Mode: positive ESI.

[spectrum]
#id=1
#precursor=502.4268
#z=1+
81.071 = 5
95.085 = 3
109.104 = 2
137.133 = 12 C10H17+
149.132 = 4
151.150 = 2
177.162 = 9
179.180 = 4
189.163 = 3
191.184 = 3
193.194 = 4 C14H25+
203.179 = 3
205.192 = 4
217.195 = 8 C16H25+
229.142 = 3
229.194 = 2
245.227 = 5 C18H29+
257.229 = 3
273.219 = 2
367.334 = 23 C27H43+
368.341 = 4
397.384 = 3
407.372 = 18
408.367 = 3
425.377 = 100 C30H49O+ (C2H7NO2 lost)
426.380 = 16
442.401 = 5
467.387 = 6 C32H51O2+ (H2O + NH3 lost)
485.410 = 3
502.422 = 5 C32H56NO3+ (precursor)
Assignment: Likely formula C32H52O3 ([M+NH4]+, ion C32H56NO3+). Class: Prenol lipids. Confidence 0.94. Retention time: 1001 s.

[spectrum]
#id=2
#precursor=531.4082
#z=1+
71.085 = 6 C5H11+
73.029 = 4 C3H5O2+
73.043 = 2
83.085 = 2 C6H11+
85.101 = 13 C6H13+
97.102 = 8 C7H13+
99.115 = 3
105.001 = 83 C3H5O2S+
111.116 = 8 C8H15+
113.132 = 6 C8H17+
123.011 = 22 C3H7O3S+
125.134 = 2
127.148 = 4 C9H19+
167.177 = 4
169.195 = 11 C12H25+
177.020 = 3
185.189 = 2 C12H25O+
197.081 = 2 C10H13O4+
241.217 = 3 C15H29O2+
273.189 = 27 C15H29O2S+
274.188 = 2
291.199 = 28 C15H31O3S+
292.199 = 3
345.208 = 55 C18H33O4S+
346.211 = 8
363.220 = 3 C18H35O5S+
531.408 = 100 C30H59O5S+ (precursor)
Assignment: [M+H]+ of C30H58O5S; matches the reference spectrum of CCCCCCCCCCCCOC(=O)CCSCCC(=O)OCCCCCCC(O)CCCCC. The spectrum does not place double bonds or branches. Belongs to Organic acids and derivatives > Carboxylic acids and derivatives. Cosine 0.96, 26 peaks. Retention time: 1005 s.

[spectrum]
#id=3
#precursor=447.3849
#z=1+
147.117 = 4
149.024 = 6
149.131 = 3
157.102 = 6 C12H13+
159.117 = 6 C12H15+
163.112 = 2 C11H15O+
171.118 = 2
173.133 = 6 C13H17+
175.110 = 4
177.129 = 3
185.133 = 3 C14H17+
199.149 = 2 C15H19+
225.165 = 2
233.224 = 2
239.180 = 2 C18H23+
253.194 = 3
295.242 = 3
301.285 = 2
317.284 = 4
353.318 = 2 C26H41+ (C3H10O3 lost)
383.367 = 7 C28H47+ (CH2O2 + H2O lost)
393.350 = 59 C29H45+ (3 H2O lost)
394.354 = 14
411.361 = 100 C29H47O+ (2 H2O lost)
412.365 = 21
429.372 = 26 C29H49O2+ (H2O lost)
430.375 = 5
Assignment: Level 3: related to the [M+H]+ ion of cholestan-6-oxo-3,5-diol (LMST01010126), CC(C)CCCC(C)C1CCC2C3CC(=O)C4(O)CC(O)CCC4(C)C3CCC12C, with +C2H4 (+28.0313 Da). Likely C29H50O3, observed as [M+H]+. The formula is firmer than the structure. Retention time: 1045 s.

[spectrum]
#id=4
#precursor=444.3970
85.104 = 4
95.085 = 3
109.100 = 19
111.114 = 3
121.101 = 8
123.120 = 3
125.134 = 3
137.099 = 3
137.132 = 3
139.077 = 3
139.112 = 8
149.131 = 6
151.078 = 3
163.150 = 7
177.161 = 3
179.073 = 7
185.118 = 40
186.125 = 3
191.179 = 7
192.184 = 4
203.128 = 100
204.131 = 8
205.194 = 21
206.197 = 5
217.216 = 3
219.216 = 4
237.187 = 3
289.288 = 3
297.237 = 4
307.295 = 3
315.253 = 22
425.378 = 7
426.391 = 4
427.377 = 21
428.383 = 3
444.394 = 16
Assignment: Unassigned. Retention time: 1004 s.

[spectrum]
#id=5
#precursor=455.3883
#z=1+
81.070 = 4 C6H9+
95.085 = 15 C7H11+
97.102 = 9 C7H13+
107.085 = 5 C8H11+
109.101 = 25 C8H13+
121.101 = 14
123.118 = 4
125.094 = 4
135.117 = 9
147.117 = 5
149.132 = 15
157.122 = 24 C9H17O2+
161.133 = 4
163.148 = 5
167.107 = 8 C10H15O2+
177.168 = 5
181.123 = 15 C11H17O2+
189.128 = 6 C13H17O+
191.179 = 5 C14H23+
195.138 = 9 C12H19O2+
203.181 = 7
205.196 = 52 C15H25+
206.201 = 4
217.194 = 25 C16H25+
219.211 = 5 C16H27+
231.211 = 13 C17H27+
237.186 = 16 C15H25O2+
245.228 = 10
251.201 = 31 C16H27O2+
299.274 = 5 C22H35+
359.294 = 4 C24H39O2+ (C7H12 lost)
371.289 = 4
385.308 = 4 C26H41O2+ (C5H10 lost)
421.343 = 4
437.343 = 6
455.388 = 100 C31H51O2+ (precursor)
Assignment: Ion formula C31H51O2+; adduct and structure open. Confidence 1.00. Retention time: 997 s.

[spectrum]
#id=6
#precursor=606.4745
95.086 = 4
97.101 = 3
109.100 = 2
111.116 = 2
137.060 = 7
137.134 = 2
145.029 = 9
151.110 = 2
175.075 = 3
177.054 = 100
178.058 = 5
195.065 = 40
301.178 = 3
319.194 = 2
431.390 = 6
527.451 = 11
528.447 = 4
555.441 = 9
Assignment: Not annotated. Retention time: 999 s.

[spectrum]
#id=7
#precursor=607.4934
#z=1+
71.086 = 3
81.068 = 3
93.070 = 4 C7H9+
95.087 = 5
99.080 = 7 C6H11O+
107.086 = 4 C8H11+
109.102 = 3
119.087 = 3
121.100 = 3
133.102 = 3
135.117 = 9
147.118 = 4
149.132 = 5
151.111 = 7 C10H15O+
161.133 = 7
163.111 = 3
171.116 = 3
173.132 = 3
179.143 = 49 C12H19O+
180.147 = 3
221.152 = 3
235.170 = 4 C15H23O2+
241.193 = 4
259.204 = 5 C18H27O+
277.216 = 72 C18H29O2+
278.217 = 7
295.228 = 9 C18H31O3+
313.272 = 52 C19H37O3+
314.277 = 8
351.252 = 82 C21H35O4+
352.255 = 12
439.366 = 3
589.484 = 100 C37H65O5+ (H2O lost)
589.543 = 6
590.486 = 22
607.492 = 3 C37H67O6+ (precursor)
Assignment: Tentative composition C37H67O6+. Retention time: 1040 s.

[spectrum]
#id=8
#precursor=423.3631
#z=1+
95.086 = 5 C7H11+
107.084 = 5
109.102 = 8 C8H13+
111.117 = 3 C8H15+
121.102 = 5
123.117 = 4
133.101 = 4
135.118 = 4
137.096 = 2 C9H13O+
137.132 = 4 C10H17+
145.104 = 2
147.118 = 3
149.133 = 4
161.132 = 3
163.148 = 3
175.149 = 3
177.163 = 4 C13H21+
189.164 = 3 C14H21+
191.177 = 5
193.158 = 3 C13H21O+
201.163 = 6 C15H21+
203.180 = 7 C15H23+
205.159 = 4 C14H21O+
205.197 = 6
217.195 = 8 C16H25+
219.175 = 9 C15H23O+
231.174 = 2 C16H23O+
309.257 = 3 C23H33+
310.261 = 9
311.272 = 12 C23H35+
327.268 = 21 C23H35O+ (C7H12 lost)
328.274 = 5
339.268 = 6 C24H35O+ (C6H12 lost)
405.353 = 8 C30H45+ (H2O lost)
405.411 = 6
423.363 = 100 C30H47O+ (precursor)
Assignment: Tentative composition C30H47O+. Confidence 0.88. Retention time: 1008 s.

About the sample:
Source given for the study: eudicotyledons
MS platform: Maxis II q-TOF
Preparation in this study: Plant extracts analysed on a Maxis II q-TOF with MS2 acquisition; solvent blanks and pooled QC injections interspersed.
Title: Various plant parts
Tags: Euphorbia, LC-MS
